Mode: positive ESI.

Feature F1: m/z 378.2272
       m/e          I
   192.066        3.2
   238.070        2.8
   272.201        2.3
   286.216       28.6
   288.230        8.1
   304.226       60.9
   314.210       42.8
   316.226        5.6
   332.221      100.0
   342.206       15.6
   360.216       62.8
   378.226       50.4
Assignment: Ion C21H32NO5+, likely [M+H]+ of C21H31NO5; structure open. Eluted at 49.2 min.
Annotated peaks: 378.226 = precursor; 360.216 = C21H30NO4+ (loss of H2O); 342.206 = C21H28NO3+ (loss of 2 H2O); 332.221 = C20H30NO3+ (loss of CH2O2); 316.226 = C20H30NO2+ (loss of CH2O3); 314.210 = C20H28NO2+ (loss of CH2O2 + H2O); 304.226 = C19H30NO2+ (loss of C2H2O3); 286.216 = C19H28NO+ (loss of C2H4O4)

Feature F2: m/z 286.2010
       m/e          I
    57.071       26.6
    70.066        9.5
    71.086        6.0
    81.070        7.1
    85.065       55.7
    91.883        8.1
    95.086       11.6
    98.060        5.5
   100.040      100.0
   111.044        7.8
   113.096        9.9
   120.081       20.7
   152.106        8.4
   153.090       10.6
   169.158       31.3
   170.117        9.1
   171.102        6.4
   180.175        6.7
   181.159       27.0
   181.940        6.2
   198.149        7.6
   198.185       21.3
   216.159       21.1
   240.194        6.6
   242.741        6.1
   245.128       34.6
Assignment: The ion is C15H28NO4+. Eluted at 49.2 min.
Annotated peaks: 240.194 = C14H26NO2+ (loss of CH2O2); 216.159 = C11H22NO3+ (loss of C4H6O); 198.185 = C12H24NO+ (loss of C3H4O3); 198.149 = C11H20NO2+ (loss of C4H8O2); 181.159 = C12H21O+; 180.175 = C12H22N+; 171.102 = C9H15O3+; 170.117 = C9H16NO2+; 169.158 = C11H21O+; 153.090 = C9H13O2+; 152.106 = C9H14NO+; 120.081 = C8H10N+; 113.096 = C7H13O+; 111.044 = C6H7O2+; 100.040 = C4H6NO2+; 98.060 = C5H8NO+; 95.086 = C7H11+; 85.065 = C5H9O+; 81.070 = C6H9+; 71.086 = C5H11+; 70.066 = C4H8N+; 57.071 = C4H9+

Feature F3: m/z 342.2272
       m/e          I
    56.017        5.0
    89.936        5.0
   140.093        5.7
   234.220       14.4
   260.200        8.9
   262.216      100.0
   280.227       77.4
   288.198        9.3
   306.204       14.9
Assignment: Ion C18H32NO5+, likely [M+H]+ of C18H31NO5; structure open. Eluted at 49.2 min.
Annotated peaks: 306.204 = C18H28NO3+ (loss of 2 H2O); 288.198 = C18H26NO2+ (loss of 3 H2O); 280.227 = C17H30NO2+ (loss of CH2O3); 262.216 = C17H28NO+ (loss of CH4O4); 260.200 = C17H26NO+ (loss of CH6O4); 234.220 = C16H28N+

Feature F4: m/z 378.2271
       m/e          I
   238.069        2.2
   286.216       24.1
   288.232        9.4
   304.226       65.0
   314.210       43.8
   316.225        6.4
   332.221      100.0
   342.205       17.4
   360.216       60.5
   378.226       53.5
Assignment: Ion C21H32NO5+, likely [M+H]+ of C21H31NO5; structure open. Eluted at 49.2 min.
Annotated peaks: 378.226 = precursor; 360.216 = C21H30NO4+ (loss of H2O); 342.205 = C21H28NO3+ (loss of 2 H2O); 332.221 = C20H30NO3+ (loss of CH2O2); 316.225 = C20H30NO2+ (loss of CH2O3); 314.210 = C20H28NO2+ (loss of CH2O2 + H2O); 304.226 = C19H30NO2+ (loss of C2H2O3); 288.232 = C19H30NO+ (loss of C2H2O4); 286.216 = C19H28NO+ (loss of C2H4O4)

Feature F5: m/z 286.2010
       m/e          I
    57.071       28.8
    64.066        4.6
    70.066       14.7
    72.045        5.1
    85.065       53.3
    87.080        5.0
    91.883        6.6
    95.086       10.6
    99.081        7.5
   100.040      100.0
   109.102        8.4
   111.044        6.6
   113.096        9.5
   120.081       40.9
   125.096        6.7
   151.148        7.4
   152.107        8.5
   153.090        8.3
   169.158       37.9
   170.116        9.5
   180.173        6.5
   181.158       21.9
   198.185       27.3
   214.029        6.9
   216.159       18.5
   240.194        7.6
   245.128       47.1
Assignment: The ion is C15H28NO4+. Eluted at 49.2 min.
Annotated peaks: 240.194 = C14H26NO2+ (loss of CH2O2); 216.159 = C11H22NO3+ (loss of C4H6O); 198.185 = C12H24NO+ (loss of C3H4O3); 181.158 = C12H21O+; 180.173 = C12H22N+; 170.116 = C9H16NO2+; 169.158 = C11H21O+; 153.090 = C9H13O2+; 152.107 = C9H14NO+; 151.148 = C11H19+; 125.096 = C8H13O+; 120.081 = C8H10N+; 113.096 = C7H13O+; 111.044 = C6H7O2+; 109.102 = C8H13+; 100.040 = C4H6NO2+; 99.081 = C6H11O+; 95.086 = C7H11+; 87.080 = C5H11O+; 85.065 = C5H9O+; 72.045 = C3H6NO+; 70.066 = C4H8N+; 57.071 = C4H9+

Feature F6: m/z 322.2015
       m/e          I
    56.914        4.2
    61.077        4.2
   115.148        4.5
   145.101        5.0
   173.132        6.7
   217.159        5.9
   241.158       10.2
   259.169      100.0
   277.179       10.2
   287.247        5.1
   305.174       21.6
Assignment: Ion C18H28NO4+, likely [M+NH4]+ of C18H24O4; structure open. Eluted at 49.2 min.
Annotated peaks: 305.174 = C18H25O4+ (loss of NH3); 277.179 = C17H25O3+ (loss of CH3NO); 259.169 = C17H23O2+ (loss of CH5NO2); 241.158 = C17H21O+ (loss of CH7NO3); 217.159 = C15H21O+; 173.132 = C13H17+; 145.101 = C11H13+; 115.148 = C8H19+
Structure candidates for C18H24O4 [M+NH4]+, most likely first: 35% C=C1CCC(C2CC(=O)OC2=O)C(=O)CCC2C1CC2(C)C; 4% CC(C)=C1C(=O)OC2CCC3C(=C(C)C)C(=O)OC3CCC12; 61% other

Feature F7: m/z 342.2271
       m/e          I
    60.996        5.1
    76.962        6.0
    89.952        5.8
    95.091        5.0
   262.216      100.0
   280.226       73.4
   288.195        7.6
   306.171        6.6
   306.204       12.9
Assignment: Ion C18H32NO5+, likely [M+H]+ of C18H31NO5; structure open. Eluted at 49.2 min.
Annotated peaks: 306.204 = C18H28NO3+ (loss of 2 H2O); 288.195 = C18H26NO2+ (loss of 3 H2O); 280.226 = C17H30NO2+ (loss of CH2O3); 262.216 = C17H28NO+ (loss of CH4O4)

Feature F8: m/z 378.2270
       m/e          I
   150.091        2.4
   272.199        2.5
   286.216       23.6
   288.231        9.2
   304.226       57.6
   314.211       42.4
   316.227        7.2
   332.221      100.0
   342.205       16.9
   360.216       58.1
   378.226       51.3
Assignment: Ion C21H32NO5+, likely [M+H]+ of C21H31NO5; structure open. Eluted at 49.2 min.
Annotated peaks: 378.226 = precursor; 360.216 = C21H30NO4+ (loss of H2O); 342.205 = C21H28NO3+ (loss of 2 H2O); 332.221 = C20H30NO3+ (loss of CH2O2); 316.227 = C20H30NO2+ (loss of CH2O3); 314.211 = C20H28NO2+ (loss of CH2O2 + H2O); 304.226 = C19H30NO2+ (loss of C2H2O3); 288.231 = C19H30NO+ (loss of C2H2O4); 286.216 = C19H28NO+ (loss of C2H4O4)

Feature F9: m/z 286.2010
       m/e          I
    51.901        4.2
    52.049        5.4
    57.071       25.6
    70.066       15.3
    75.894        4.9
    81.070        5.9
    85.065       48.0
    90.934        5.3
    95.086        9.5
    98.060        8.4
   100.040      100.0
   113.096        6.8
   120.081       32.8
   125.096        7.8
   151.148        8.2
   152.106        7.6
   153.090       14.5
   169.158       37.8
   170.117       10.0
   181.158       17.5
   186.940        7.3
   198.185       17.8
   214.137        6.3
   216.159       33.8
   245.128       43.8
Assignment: The ion is C15H28NO4+. Eluted at 49.3 min.
Annotated peaks: 216.159 = C11H22NO3+ (loss of C4H6O); 198.185 = C12H24NO+ (loss of C3H4O3); 181.158 = C12H21O+; 170.117 = C9H16NO2+; 169.158 = C11H21O+; 153.090 = C9H13O2+; 152.106 = C9H14NO+; 151.148 = C11H19+; 125.096 = C8H13O+; 120.081 = C8H10N+; 113.096 = C7H13O+; 100.040 = C4H6NO2+; 98.060 = C5H8NO+; 95.086 = C7H11+; 85.065 = C5H9O+; 81.070 = C6H9+; 70.066 = C4H8N+; 57.071 = C4H9+

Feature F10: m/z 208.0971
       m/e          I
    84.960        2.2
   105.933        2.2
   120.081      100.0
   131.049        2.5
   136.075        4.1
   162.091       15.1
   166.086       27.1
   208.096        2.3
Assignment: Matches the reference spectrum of N-acetylphenylalanine. Formula C11H13NO3, ion [M+H]+, structure CC(=O)NC(Cc1ccccc1)C(=O)O. Regioisomers cannot be ruled out by MS2. Belongs to Carboxylic acids and derivatives. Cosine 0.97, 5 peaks. Eluted at 49.3 min.
Annotated peaks: 208.096 = precursor; 166.086 = C9H12NO2+ (loss of C2H2O); 162.091 = C10H12NO+ (loss of CH2O2); 131.049 = C9H7O+ (loss of C2H7NO2); 120.081 = C8H10N+ phenylalanine immonium

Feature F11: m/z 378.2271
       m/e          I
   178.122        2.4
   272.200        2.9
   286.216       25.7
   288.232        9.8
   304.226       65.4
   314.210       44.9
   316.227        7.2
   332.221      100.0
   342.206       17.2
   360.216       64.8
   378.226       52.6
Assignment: Ion C21H32NO5+, likely [M+H]+ of C21H31NO5; structure open. Eluted at 49.3 min.
Annotated peaks: 378.226 = precursor; 360.216 = C21H30NO4+ (loss of H2O); 342.206 = C21H28NO3+ (loss of 2 H2O); 332.221 = C20H30NO3+ (loss of CH2O2); 316.227 = C20H30NO2+ (loss of CH2O3); 314.210 = C20H28NO2+ (loss of CH2O2 + H2O); 304.226 = C19H30NO2+ (loss of C2H2O3); 288.232 = C19H30NO+ (loss of C2H2O4); 286.216 = C19H28NO+ (loss of C2H4O4)

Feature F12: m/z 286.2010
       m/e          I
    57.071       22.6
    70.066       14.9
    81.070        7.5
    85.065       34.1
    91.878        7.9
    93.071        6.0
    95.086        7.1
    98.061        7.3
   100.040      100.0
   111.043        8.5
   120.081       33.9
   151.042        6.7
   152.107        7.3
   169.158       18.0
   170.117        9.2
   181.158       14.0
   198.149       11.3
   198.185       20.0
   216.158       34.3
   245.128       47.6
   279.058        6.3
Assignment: The ion is C15H28NO4+. Eluted at 49.3 min.
Annotated peaks: 216.158 = C11H22NO3+ (loss of C4H6O); 198.185 = C12H24NO+ (loss of C3H4O3); 198.149 = C11H20NO2+ (loss of C4H8O2); 181.158 = C12H21O+; 170.117 = C9H16NO2+; 169.158 = C11H21O+; 152.107 = C9H14NO+; 120.081 = C8H10N+; 111.043 = C6H7O2+; 100.040 = C4H6NO2+; 98.061 = C5H8NO+; 95.086 = C7H11+; 93.071 = C7H9+; 85.065 = C5H9O+; 81.070 = C6H9+; 70.066 = C4H8N+; 57.071 = C4H9+

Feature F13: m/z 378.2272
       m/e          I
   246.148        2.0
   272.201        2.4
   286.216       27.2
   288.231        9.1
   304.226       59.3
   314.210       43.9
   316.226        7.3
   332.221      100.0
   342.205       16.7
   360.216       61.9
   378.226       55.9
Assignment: Ion C21H32NO5+, likely [M+H]+ of C21H31NO5; structure open. Eluted at 49.3 min.
Annotated peaks: 378.226 = precursor; 360.216 = C21H30NO4+ (loss of H2O); 342.205 = C21H28NO3+ (loss of 2 H2O); 332.221 = C20H30NO3+ (loss of CH2O2); 316.226 = C20H30NO2+ (loss of CH2O3); 314.210 = C20H28NO2+ (loss of CH2O2 + H2O); 304.226 = C19H30NO2+ (loss of C2H2O3); 288.231 = C19H30NO+ (loss of C2H2O4); 286.216 = C19H28NO+ (loss of C2H4O4)

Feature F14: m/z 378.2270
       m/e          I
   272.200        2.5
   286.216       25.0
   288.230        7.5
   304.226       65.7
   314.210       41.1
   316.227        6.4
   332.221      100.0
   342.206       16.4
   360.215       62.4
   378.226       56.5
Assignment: Ion C21H32NO5+, likely [M+H]+ of C21H31NO5; structure open. Eluted at 49.3 min.
Annotated peaks: 378.226 = precursor; 360.215 = C21H30NO4+ (loss of H2O); 342.206 = C21H28NO3+ (loss of 2 H2O); 332.221 = C20H30NO3+ (loss of CH2O2); 316.227 = C20H30NO2+ (loss of CH2O3); 314.210 = C20H28NO2+ (loss of CH2O2 + H2O); 304.226 = C19H30NO2+ (loss of C2H2O3); 288.230 = C19H30NO+ (loss of C2H2O4); 286.216 = C19H28NO+ (loss of C2H4O4)

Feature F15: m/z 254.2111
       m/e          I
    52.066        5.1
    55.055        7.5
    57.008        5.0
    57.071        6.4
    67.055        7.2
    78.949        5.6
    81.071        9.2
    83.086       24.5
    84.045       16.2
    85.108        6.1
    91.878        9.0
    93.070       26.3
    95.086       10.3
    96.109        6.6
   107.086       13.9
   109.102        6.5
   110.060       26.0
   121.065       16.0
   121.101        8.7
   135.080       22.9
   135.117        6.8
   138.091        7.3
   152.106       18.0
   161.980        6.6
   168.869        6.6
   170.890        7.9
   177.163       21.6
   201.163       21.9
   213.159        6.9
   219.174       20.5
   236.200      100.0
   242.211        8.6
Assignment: The ion is C15H28NO2+. Eluted at 49.3 min.
Annotated peaks: 236.200 = C15H26NO+ (loss of H2O); 219.174 = C15H23O+ (loss of H2O + NH3); 201.163 = C15H21+ (loss of 2 H2O + NH3); 177.163 = C13H21+ (loss of C2H7NO2); 152.106 = C9H14NO+; 138.091 = C8H12NO+; 135.117 = C10H15+; 135.080 = C9H11O+; 121.101 = C9H13+; 121.065 = C8H9O+; 110.060 = C6H8NO+; 109.102 = C8H13+; 107.086 = C8H11+; 95.086 = C7H11+; 93.070 = C7H9+; 84.045 = C4H6NO+; 83.086 = C6H11+; 81.071 = C6H9+; 67.055 = C5H7+; 57.071 = C4H9+; 55.055 = C4H7+

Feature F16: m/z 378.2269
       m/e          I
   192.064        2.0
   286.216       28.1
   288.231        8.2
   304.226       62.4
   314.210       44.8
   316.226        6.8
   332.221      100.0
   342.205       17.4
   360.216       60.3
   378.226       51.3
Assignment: Ion C21H32NO5+, likely [M+H]+ of C21H31NO5; structure open. Eluted at 49.4 min.
Annotated peaks: 378.226 = precursor; 360.216 = C21H30NO4+ (loss of H2O); 342.205 = C21H28NO3+ (loss of 2 H2O); 332.221 = C20H30NO3+ (loss of CH2O2); 316.226 = C20H30NO2+ (loss of CH2O3); 314.210 = C20H28NO2+ (loss of CH2O2 + H2O); 304.226 = C19H30NO2+ (loss of C2H2O3); 288.231 = C19H30NO+ (loss of C2H2O4); 286.216 = C19H28NO+ (loss of C2H4O4)

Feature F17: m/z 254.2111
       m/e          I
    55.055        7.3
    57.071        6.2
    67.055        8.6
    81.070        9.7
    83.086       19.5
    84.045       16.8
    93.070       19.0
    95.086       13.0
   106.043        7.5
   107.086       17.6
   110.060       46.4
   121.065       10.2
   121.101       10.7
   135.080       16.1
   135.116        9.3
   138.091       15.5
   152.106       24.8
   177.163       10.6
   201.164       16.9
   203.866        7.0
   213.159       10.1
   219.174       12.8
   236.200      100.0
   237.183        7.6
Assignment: The ion is C15H28NO2+. Eluted at 49.4 min.
Annotated peaks: 237.183 = C15H25O2+ (loss of NH3); 236.200 = C15H26NO+ (loss of H2O); 219.174 = C15H23O+ (loss of H2O + NH3); 201.164 = C15H21+ (loss of 2 H2O + NH3); 177.163 = C13H21+ (loss of C2H7NO2); 152.106 = C9H14NO+; 138.091 = C8H12NO+; 135.116 = C10H15+; 135.080 = C9H11O+; 121.101 = C9H13+; 121.065 = C8H9O+; 110.060 = C6H8NO+; 107.086 = C8H11+; 95.086 = C7H11+; 93.070 = C7H9+; 84.045 = C4H6NO+; 83.086 = C6H11+; 81.070 = C6H9+; 67.055 = C5H7+; 57.071 = C4H9+; 55.055 = C4H7+

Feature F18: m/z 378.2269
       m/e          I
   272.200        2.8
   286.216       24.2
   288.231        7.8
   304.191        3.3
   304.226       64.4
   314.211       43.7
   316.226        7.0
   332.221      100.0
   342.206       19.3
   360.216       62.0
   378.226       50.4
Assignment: Ion C21H32NO5+, likely [M+H]+ of C21H31NO5; structure open. Eluted at 49.4 min.
Annotated peaks: 378.226 = precursor; 360.216 = C21H30NO4+ (loss of H2O); 342.206 = C21H28NO3+ (loss of 2 H2O); 332.221 = C20H30NO3+ (loss of CH2O2); 316.226 = C20H30NO2+ (loss of CH2O3); 314.211 = C20H28NO2+ (loss of CH2O2 + H2O); 304.226 = C19H30NO2+ (loss of C2H2O3); 288.231 = C19H30NO+ (loss of C2H2O4); 286.216 = C19H28NO+ (loss of C2H4O4)

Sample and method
Species: Streptomyces coelicolor
Mass spectrometer: Diones UltiMate 3000
Preparation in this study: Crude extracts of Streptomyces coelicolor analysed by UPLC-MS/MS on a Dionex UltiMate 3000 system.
Data set: Streptomyces data August 2019
Keywords: Streptomyces
